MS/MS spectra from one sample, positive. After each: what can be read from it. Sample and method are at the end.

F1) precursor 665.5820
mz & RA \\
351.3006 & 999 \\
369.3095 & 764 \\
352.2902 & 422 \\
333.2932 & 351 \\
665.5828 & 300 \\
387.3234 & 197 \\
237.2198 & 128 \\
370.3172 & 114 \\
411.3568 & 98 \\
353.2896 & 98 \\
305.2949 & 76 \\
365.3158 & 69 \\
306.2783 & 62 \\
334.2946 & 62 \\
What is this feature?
Likely formula C40H76N2O5 ([M+H]+, ion C40H77N2O5+). Likely class: Carboxylic acids and derivatives. tR 8.2 min.
Ranked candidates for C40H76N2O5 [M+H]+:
CCCCCCCCCCCCCC(CC(=O)NC(CCCN)C(=O)O)OC(=O)CCCCCCCCCC1CC1CCCCCC, p=21%
CCCCCCCCCC=CCCCCCCCC(=O)OC(CCCCCCCC)CCCCCCC(=O)NC(CCCN)C(=O)O, p=18%
not listed, p=61%
Annotated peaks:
m/z 665.5828 C40H77N2O5+ (precursor)
m/z 411.3568 C24H47N2O3+
m/z 369.3095 C21H41N2O3+
m/z 365.3158 C22H41N2O2+
m/z 351.3006 C21H39N2O2+
m/z 306.2783 C20H36NO+
m/z 305.2949 C20H37N2+

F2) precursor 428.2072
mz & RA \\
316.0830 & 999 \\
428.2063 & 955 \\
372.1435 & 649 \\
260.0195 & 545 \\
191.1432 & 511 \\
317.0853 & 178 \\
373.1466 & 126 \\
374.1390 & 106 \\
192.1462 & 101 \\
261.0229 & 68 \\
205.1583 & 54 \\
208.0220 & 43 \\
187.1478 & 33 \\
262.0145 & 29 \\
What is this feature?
Likely formula C25H33NOS2 ([M+H]+, ion C25H34NOS2+). Likely class: Benzothiazoles. tR 9.5 min.
Annotated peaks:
m/z 428.2063 C25H34NOS2+ (precursor)
m/z 372.1435 C21H26NOS2+ (loss of C4H8)
m/z 316.0830 C17H18NOS2+
m/z 260.0195 C13H10NOS2+
m/z 205.1583 C14H21O+
m/z 191.1432 C13H19O+

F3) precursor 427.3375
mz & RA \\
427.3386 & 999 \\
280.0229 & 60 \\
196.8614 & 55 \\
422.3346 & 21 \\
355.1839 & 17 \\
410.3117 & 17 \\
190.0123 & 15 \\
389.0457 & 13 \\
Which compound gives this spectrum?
Not annotated. tR 8.6 min.

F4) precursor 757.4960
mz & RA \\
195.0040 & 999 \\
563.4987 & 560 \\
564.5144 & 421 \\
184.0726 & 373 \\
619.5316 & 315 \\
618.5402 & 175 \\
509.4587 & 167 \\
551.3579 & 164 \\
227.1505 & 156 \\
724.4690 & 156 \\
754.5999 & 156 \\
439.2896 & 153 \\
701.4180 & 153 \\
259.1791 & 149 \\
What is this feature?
Unassigned. tR 9.0 min.

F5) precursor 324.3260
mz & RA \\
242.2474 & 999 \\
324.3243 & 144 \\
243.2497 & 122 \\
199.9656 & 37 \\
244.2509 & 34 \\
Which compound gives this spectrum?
Likely formula C21H41NO ([M+H]+, ion C21H42NO+). tR 8.7 min.
Ranked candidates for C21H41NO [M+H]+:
CCCCCCCCCCCCCCC(=O)NC1CCCCC1 (in silico), p=10%
not listed, p=90%
Annotated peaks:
m/z 324.3243 C21H42NO+ (precursor)
m/z 242.2474 C15H32NO+ (loss of C6H10)

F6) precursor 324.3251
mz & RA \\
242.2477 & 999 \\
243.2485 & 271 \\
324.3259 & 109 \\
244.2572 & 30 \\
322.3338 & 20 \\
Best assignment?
Likely formula C21H41NO ([M+H]+, ion C21H42NO+). tR 8.7 min.
Ranked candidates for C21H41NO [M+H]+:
CCCCCCCCCCCCCCC(=O)NC1CCCCC1 (in silico), p=10%
not listed, p=90%
Annotated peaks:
m/z 324.3259 C21H42NO+ (precursor)
m/z 242.2477 C15H32NO+ (loss of C6H10)

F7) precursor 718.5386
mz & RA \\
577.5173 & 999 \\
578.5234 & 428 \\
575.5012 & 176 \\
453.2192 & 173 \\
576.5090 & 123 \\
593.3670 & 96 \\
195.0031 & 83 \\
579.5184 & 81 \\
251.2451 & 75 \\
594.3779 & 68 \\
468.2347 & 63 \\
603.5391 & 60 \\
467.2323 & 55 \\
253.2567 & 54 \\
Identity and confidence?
PE 34:1, C39H76NO8P, [M+H]+; phosphatidylethanolamine by its class-specific fragments. Only the total of carbons and double bonds is known. tR 9.5 min.
Annotated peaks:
m/z 577.5173 C37H69O4+
m/z 576.5090 C33H71NO4P+
m/z 575.5012 C37H67O4+

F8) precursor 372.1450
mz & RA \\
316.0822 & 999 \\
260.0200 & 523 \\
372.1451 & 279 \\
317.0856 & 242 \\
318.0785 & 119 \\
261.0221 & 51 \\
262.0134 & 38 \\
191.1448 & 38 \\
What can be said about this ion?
Likely formula C21H25NOS2 ([M+H]+, ion C21H26NOS2+). Likely class: Benzothiazoles. tR 8.6 min.
Ranked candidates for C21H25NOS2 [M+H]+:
CC(C)(C)c1cc(Sc2nc3ccccc3s2)cc(C(C)(C)C)c1O (in silico), p=19%
CC(C)(C)c1cc(Sc2nc3ccccc3s2)c(O)c(C(C)(C)C)c1 (in silico), p=4%
not listed, p=77%
Annotated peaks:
m/z 372.1451 C21H26NOS2+ (precursor)
m/z 316.0822 C17H18NOS2+ (loss of C4H8)
m/z 260.0200 C13H10NOS2+

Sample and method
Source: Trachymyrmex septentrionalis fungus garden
MS platform: maXis
Extract: dichloromethane/methanol
Method: C18 reversed phase, ESI, maXis Q-TOF
Material: fungus garden
Dataset: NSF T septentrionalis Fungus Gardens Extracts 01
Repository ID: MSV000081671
